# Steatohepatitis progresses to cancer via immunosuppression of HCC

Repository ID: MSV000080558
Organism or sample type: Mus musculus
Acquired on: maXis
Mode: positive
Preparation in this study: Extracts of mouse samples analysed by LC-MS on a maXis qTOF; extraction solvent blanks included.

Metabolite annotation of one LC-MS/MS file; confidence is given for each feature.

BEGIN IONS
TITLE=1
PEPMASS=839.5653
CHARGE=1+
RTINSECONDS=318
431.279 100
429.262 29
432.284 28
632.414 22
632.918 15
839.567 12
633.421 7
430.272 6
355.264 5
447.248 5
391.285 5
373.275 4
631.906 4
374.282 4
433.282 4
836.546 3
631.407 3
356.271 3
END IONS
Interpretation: The ion is C48H80NaO10+. Likely class: Steroids and steroid derivatives. Estimated probability 1.00.
Peak assignments: 447.248 = C27H36NaO4+; 633.421 = C38H58NaO6+; 839.567 = C48H80NaO10+ precursor

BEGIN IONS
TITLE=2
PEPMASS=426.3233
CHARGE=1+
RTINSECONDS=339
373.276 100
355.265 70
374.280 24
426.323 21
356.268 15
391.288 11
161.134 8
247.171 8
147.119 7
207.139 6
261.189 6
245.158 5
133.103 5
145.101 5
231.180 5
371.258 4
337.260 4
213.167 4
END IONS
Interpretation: C24H40O5, [M+NH4]+: cholic acid or an isomer (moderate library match). CC(CCC(=O)O)C1CCC2C3C(O)CC4CC(O)CCC4(C)C3CC(O)C12C.
Peak assignments: 133.103 = C10H13+; 145.101 = C11H13+; 147.119 = C11H15+; 161.134 = C12H17+; 213.167 = C16H21+; 355.265 = C24H35O2+ loss of H9NO3; 373.276 = C24H37O3+ loss of 2 H2O + NH3; 391.288 = C24H39O4+ loss of H2O + NH3; 426.323 = C24H44NO5+ precursor

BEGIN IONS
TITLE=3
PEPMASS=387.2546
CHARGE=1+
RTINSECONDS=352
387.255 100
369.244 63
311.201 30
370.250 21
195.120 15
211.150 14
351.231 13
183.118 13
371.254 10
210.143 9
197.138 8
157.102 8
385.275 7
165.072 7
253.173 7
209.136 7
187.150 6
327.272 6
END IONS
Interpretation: The ion is C24H35O4+. Estimated probability 1.00.
Peak assignments: 157.102 = C12H13+; 165.072 = C13H9+; 183.118 = C14H15+; 187.150 = C14H19+; 209.136 = C16H17+ loss of C8H18O4; 211.150 = C16H19+ loss of C8H16O4; 311.201 = C21H27O2+ loss of C3H8O2; 351.231 = C24H31O2+ loss of 2 H2O; 369.244 = C24H33O3+ loss of H2O; 387.255 = C24H35O4+ precursor

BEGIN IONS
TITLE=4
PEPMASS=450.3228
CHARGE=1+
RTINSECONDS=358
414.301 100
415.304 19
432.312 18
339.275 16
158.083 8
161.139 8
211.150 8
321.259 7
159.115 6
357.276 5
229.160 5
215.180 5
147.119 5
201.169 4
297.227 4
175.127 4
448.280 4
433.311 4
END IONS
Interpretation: Glycoursodeoxycholic acid, CC(CCC(=O)NCC(=O)O)C1CCC2C3C(O)CC4CC(O)CCC4(C)C3CCC12C or a close isomer (C26H43NO5, [M+H]+). Estimated probability 0.95.
Peak assignments: 147.119 = C11H15+; 158.083 = C7H12NO3+; 211.150 = C16H19+; 215.180 = C16H23+; 229.160 = C16H21O+; 321.259 = C24H33+ loss of C2H11NO5; 357.276 = C24H37O2+ loss of C2H7NO3; 414.301 = C26H40NO3+ loss of 2 H2O; 432.312 = C26H42NO4+ loss of H2O

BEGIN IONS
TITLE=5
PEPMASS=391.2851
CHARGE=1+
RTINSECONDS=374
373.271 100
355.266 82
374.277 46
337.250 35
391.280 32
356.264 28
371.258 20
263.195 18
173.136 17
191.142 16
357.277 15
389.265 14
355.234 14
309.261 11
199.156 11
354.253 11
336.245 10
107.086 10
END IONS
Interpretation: The ion is C24H39O4+. Estimated probability 0.98.
Peak assignments: 107.086 = C8H11+; 191.142 = C13H19O+; 309.261 = C23H33+ loss of CH6O4; 355.266 = C24H35O2+ loss of 2 H2O; 373.271 = C24H37O3+ loss of H2O

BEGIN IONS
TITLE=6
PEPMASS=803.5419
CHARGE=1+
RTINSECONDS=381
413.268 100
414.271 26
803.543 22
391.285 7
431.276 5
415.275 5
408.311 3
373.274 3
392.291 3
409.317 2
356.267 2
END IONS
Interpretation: The ion is C48H76NaO8+. Likely class: Steroids and steroid derivatives. Estimated probability 1.00.

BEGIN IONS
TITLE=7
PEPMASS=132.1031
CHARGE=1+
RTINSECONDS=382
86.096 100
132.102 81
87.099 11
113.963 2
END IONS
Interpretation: C6H14NO2+; most likely C6H13NO2 as [M+H]+. No structure assigned. Estimated probability 0.99.
Structure candidates for C6H13NO2 [M+H]+, most likely first: 2-(propylamino)propanoic acid, CCCNC(C)C(=O)O: 0.07; Leucine, CC(C)CC(N)C(=O)O: 0.07; something else: 0.86
Peak assignments: 86.096 = C5H12N+ loss of CH2O2; 132.102 = C6H14NO2+ precursor

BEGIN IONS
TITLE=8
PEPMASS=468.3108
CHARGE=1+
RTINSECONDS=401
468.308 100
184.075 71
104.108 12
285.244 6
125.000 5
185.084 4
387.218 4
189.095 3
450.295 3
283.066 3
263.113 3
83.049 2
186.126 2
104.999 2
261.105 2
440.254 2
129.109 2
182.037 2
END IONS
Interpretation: [M+H]+ of LPC 14:0, C22H46NO7P (rule-based lipid annotation).
Peak assignments: 104.108 = C5H14NO+; 125.000 = C2H6O4P+; 285.244 = C17H33O3+ loss of C5H14NO4P; 468.308 = C22H47NO7P+ precursor

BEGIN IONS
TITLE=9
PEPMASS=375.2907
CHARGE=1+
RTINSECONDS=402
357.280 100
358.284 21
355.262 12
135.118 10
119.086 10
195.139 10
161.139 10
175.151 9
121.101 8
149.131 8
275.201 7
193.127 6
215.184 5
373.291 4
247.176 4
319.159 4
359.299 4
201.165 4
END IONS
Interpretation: The ion is C24H39O3+. Estimated probability 1.00.
Peak assignments: 119.086 = C9H11+; 121.101 = C9H13+; 135.118 = C10H15+; 195.139 = C12H19O2+ loss of C12H20O; 275.201 = C18H27O2+ loss of C6H12O; 357.280 = C24H37O2+ loss of H2O

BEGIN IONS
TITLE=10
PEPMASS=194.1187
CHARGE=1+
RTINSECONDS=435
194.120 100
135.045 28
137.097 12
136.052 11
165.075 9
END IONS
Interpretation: The ion is C11H16NO2+. Estimated probability 0.98.
Peak assignments: 135.045 = C8H7O2+ loss of C3H9N; 137.097 = C9H13O+ loss of C2H3NO; 194.120 = C11H16NO2+ precursor

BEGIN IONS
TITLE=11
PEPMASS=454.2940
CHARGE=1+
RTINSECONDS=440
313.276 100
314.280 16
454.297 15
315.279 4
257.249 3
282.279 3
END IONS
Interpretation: Level 3: LPE 16:0 | C21H44NO7P | [M+H]+.
Peak assignments: 313.276 = C19H37O3+ loss of C2H8NO4P; 454.297 = C21H45NO7P+ precursor

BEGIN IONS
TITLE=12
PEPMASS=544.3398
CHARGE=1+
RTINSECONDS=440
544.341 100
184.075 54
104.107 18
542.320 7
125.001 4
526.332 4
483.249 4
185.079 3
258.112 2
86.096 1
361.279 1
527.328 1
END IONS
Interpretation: Level 3: LPC 20:4 | C28H50NO7P | [M+H]+.
Peak assignments: 104.107 = C5H14NO+; 125.001 = C2H6O4P+; 526.332 = C28H49NO6P+ loss of H2O; 544.341 = C28H51NO7P+ precursor

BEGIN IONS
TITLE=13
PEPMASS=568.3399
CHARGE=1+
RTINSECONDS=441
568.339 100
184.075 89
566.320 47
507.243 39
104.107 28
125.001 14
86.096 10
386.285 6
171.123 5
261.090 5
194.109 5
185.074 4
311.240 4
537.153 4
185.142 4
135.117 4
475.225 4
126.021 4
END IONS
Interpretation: Lipid: LPC 22:6 (C30H50NO7P, [M+H]+). Double-bond position and branching are not determined.
Peak assignments: 86.096 = C5H12N+; 104.107 = C5H14NO+; 125.001 = C2H6O4P+; 135.117 = C10H15+; 311.240 = C22H31O+; 568.339 = C30H51NO7P+ precursor

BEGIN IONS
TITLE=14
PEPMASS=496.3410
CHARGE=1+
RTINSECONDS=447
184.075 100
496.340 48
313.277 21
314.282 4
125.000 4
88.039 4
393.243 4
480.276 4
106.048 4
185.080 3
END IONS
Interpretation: The ion is C24H51NO7P+. Likely class: Glycerophospholipids. Estimated probability 1.00.
Peak assignments: 88.039 = C3H6NO2+; 125.000 = C2H6O4P+; 313.277 = C19H37O3+ loss of C5H14NO4P; 393.243 = C19H38O6P+ loss of C5H13NO; 496.340 = C24H51NO7P+ precursor

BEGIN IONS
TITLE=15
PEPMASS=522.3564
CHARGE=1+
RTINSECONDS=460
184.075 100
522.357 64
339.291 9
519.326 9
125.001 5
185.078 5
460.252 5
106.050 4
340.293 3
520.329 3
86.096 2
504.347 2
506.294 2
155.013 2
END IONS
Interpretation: The ion is C26H53NO7P+. Estimated probability 1.00.
Peak assignments: 125.001 = C2H6O4P+; 339.291 = C21H39O3+ loss of C5H14NO4P; 522.357 = C26H53NO7P+ precursor

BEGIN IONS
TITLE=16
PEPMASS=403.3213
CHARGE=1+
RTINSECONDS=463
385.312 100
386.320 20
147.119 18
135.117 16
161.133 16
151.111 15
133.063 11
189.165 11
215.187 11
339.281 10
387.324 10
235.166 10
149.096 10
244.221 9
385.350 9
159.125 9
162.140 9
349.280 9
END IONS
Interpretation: The ion is C26H43O3+. Estimated probability 0.94.
Peak assignments: 135.117 = C10H15+; 147.119 = C11H15+; 149.096 = C10H13O+; 151.111 = C10H15O+; 161.133 = C12H17+; 189.165 = C14H21+; 385.312 = C26H41O2+ loss of H2O

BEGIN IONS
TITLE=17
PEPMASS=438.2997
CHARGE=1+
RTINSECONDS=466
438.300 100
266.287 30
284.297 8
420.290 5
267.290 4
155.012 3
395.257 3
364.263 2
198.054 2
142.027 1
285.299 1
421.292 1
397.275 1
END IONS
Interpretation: C21H44NO6P, [M+H]+: LPE O-16:1 or an isomer (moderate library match).
Peak assignments: 142.027 = C2H9NO4P+; 266.287 = C18H36N+ loss of C3H9O6P; 284.297 = C18H38NO+ loss of C3H7O5P; 420.290 = C21H43NO5P+ loss of H2O; 438.300 = C21H45NO6P+ precursor

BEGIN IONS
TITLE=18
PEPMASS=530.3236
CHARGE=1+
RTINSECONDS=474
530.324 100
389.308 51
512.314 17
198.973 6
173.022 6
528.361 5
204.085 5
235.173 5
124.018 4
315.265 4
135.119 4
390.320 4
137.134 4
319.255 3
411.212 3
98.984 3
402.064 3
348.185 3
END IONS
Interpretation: Lipid: LPE 22:4 (C27H48NO7P, [M+H]+).
Peak assignments: 98.984 = H4O4P+; 135.119 = C10H15+; 137.134 = C10H17+; 235.173 = C15H23O2+; 389.308 = C25H41O3+ loss of C2H8NO4P; 512.314 = C27H47NO6P+ loss of H2O; 530.324 = C27H49NO7P+ precursor

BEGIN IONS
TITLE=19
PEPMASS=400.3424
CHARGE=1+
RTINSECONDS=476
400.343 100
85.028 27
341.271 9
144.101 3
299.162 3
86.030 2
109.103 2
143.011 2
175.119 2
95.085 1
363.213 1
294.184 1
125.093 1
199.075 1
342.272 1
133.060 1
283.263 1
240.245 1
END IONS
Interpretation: CAR 16:0, C23H45NO4, [M+H]+; acylcarnitine by its class-specific fragments.
Peak assignments: 85.028 = C4H5O2+; 95.085 = C7H11+; 109.103 = C8H13+; 144.101 = C7H14NO2+; 283.263 = C18H35O2+ loss of C5H11NO2; 341.271 = C20H37O4+ loss of C3H9N

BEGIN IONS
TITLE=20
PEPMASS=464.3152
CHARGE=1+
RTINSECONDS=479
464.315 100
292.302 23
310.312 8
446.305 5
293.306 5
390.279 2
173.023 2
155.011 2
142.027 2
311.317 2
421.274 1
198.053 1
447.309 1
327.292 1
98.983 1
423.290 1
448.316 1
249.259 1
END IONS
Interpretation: C23H47NO6P+; most likely C23H46NO6P as [M+H]+. No structure assigned. Likely class: Glycerophospholipids. Estimated probability 0.97.
Structure candidates for C23H46NO6P [M+H]+, most likely first: CCCCCC=CCC=CCCCCCCCCNCCOP(=O)(O)OCC(O)CO (in silico): 0.14; something else: 0.86
Peak assignments: 142.027 = C2H9NO4P+; 155.011 = C3H8O5P+; 292.302 = C20H38N+ loss of C3H9O6P; 310.312 = C20H40NO+ loss of C3H7O5P; 327.292 = C20H39O3+ loss of C3H8NO3P; 390.279 = C20H41NO4P+ loss of C3H6O2; 421.274 = C21H42O6P+ loss of C2H5N; 446.305 = C23H45NO5P+ loss of H2O; 464.315 = C23H47NO6P+ precursor

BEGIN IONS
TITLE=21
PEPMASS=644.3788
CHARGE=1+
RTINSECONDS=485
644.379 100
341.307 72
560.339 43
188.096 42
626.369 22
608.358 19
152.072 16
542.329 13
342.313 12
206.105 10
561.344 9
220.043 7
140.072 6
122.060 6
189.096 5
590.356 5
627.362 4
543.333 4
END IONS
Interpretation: C29H59NO12P+; most likely C29H58NO12P as [M+H]+. No structure assigned. Likely class: Glycerophospholipids. Estimated probability 0.92.
Structure candidates for C29H58NO12P [M+H]+, most likely first: CCCCCCCCCCCCCCCCCC(=O)OCC(O)COP(=O)(O)OCCNCC1(O)OCC(O)C(O)C1O: 0.32; CCCCCCCCCCCCCCCCCC(=O)OC(CO)COP(=O)(O)OCCNCC1(O)OCC(O)C(O)C1O: 0.17; something else: 0.51
Peak assignments: 122.060 = C7H8NO+; 140.072 = C7H10NO2+; 152.072 = C8H10NO2+; 206.105 = C8H16NO5+; 341.307 = C21H41O3+; 608.358 = C29H55NO10P+ loss of 2 H2O; 626.369 = C29H57NO11P+ loss of H2O; 644.379 = C29H59NO12P+ precursor

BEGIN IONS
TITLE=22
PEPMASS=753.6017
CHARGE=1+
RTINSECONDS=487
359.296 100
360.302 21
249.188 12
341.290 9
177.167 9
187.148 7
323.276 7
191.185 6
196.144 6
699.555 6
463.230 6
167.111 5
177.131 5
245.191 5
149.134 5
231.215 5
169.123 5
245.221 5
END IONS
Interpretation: Best ion formula, uncertain: C48H81O6+. Estimated probability 0.79.
Peak assignments: 149.134 = C11H17+; 169.123 = C10H17O2+; 177.167 = C13H21+; 187.148 = C14H19+; 245.191 = C17H25O+; 249.188 = C16H25O2+; 323.276 = C24H35+; 359.296 = C24H39O2+; 699.555 = C44H75O6+ loss of C4H6

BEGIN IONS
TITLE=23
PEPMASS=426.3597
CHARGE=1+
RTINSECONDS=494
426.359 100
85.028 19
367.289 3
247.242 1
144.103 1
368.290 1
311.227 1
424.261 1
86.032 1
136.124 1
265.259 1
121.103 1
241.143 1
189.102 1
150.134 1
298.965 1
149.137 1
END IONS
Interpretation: [M+H]+ of CAR 18:1, C25H47NO4; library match, given at the level the spectrum supports.
Peak assignments: 85.028 = C4H5O2+; 144.103 = C7H14NO2+; 241.143 = C13H21O4+ loss of C12H27N; 247.242 = C18H31+ loss of C7H17NO4; 367.289 = C22H39O4+ loss of C3H9N; 426.359 = C25H48NO4+ precursor

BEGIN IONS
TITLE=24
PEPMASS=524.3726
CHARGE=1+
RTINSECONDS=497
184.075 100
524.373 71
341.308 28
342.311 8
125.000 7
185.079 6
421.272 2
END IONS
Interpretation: The ion is C26H55NO7P+. Estimated probability 1.00.
Peak assignments: 125.000 = C2H6O4P+; 341.308 = C21H41O3+ loss of C5H14NO4P; 524.373 = C26H55NO7P+ precursor

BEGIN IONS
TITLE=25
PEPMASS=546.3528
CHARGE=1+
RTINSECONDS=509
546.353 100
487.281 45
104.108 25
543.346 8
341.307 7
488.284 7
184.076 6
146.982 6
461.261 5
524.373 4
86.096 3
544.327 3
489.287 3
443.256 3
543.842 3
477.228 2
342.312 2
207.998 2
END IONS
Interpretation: Level 3: C26H54NO7P | [M+Na]+ | LPC 18:0 or isomer.
Peak assignments: 86.096 = C5H12N+; 104.108 = C5H14NO+; 146.982 = C2H5NaO4P+; 341.307 = C21H41O3+; 487.281 = C23H45NaO7P+ loss of C3H9N; 546.353 = C26H54NNaO7P+ precursor

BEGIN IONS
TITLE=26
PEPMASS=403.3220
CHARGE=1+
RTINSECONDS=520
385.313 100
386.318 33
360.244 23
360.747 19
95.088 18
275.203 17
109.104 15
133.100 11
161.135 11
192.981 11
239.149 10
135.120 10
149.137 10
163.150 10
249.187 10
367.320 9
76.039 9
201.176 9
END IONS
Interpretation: The ion is C26H43O3+. Estimated probability 0.94.
Peak assignments: 95.088 = C7H11+; 133.100 = C10H13+; 161.135 = C12H17+; 163.150 = C12H19+; 249.187 = C16H25O2+ loss of C10H18O; 275.203 = C18H27O2+ loss of C8H16O; 385.313 = C26H41O2+ loss of H2O

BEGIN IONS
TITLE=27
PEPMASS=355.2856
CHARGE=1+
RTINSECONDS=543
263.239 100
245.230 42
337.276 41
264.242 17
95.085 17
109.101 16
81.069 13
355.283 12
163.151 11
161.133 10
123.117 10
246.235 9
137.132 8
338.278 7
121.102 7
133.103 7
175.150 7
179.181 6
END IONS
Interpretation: C21H38O4, seen as [M+H]+: MG 18:2.
Peak assignments: 81.069 = C6H9+; 95.085 = C7H11+; 109.101 = C8H13+; 121.102 = C9H13+; 123.117 = C9H15+; 133.103 = C10H13+; 137.132 = C10H17+; 161.133 = C12H17+ loss of C9H22O4; 175.150 = C13H19+ loss of C8H20O4; 179.181 = C13H23+ loss of C8H16O4; 245.230 = C18H29+ loss of C3H10O4; 263.239 = C18H31O+ loss of C3H8O3; 337.276 = C21H37O3+ loss of H2O; 355.283 = C21H39O4+ precursor

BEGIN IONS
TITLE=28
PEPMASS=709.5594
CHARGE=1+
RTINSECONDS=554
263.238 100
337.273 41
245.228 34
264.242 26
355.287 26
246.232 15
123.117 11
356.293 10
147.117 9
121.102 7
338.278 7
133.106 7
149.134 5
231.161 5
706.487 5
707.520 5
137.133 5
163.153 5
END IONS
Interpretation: The ion is C42H77O8+. Estimated probability 1.00.
Peak assignments: 121.102 = C9H13+; 123.117 = C9H15+; 137.133 = C10H17+; 147.117 = C11H15+; 149.134 = C11H17+; 231.161 = C12H23O4+; 245.228 = C18H29+; 263.238 = C18H31O+; 337.273 = C21H37O3+; 355.287 = C21H39O4+

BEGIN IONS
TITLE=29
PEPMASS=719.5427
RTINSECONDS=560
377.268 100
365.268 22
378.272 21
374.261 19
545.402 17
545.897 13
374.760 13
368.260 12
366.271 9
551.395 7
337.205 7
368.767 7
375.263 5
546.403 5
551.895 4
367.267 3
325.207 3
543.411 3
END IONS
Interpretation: Unknown.
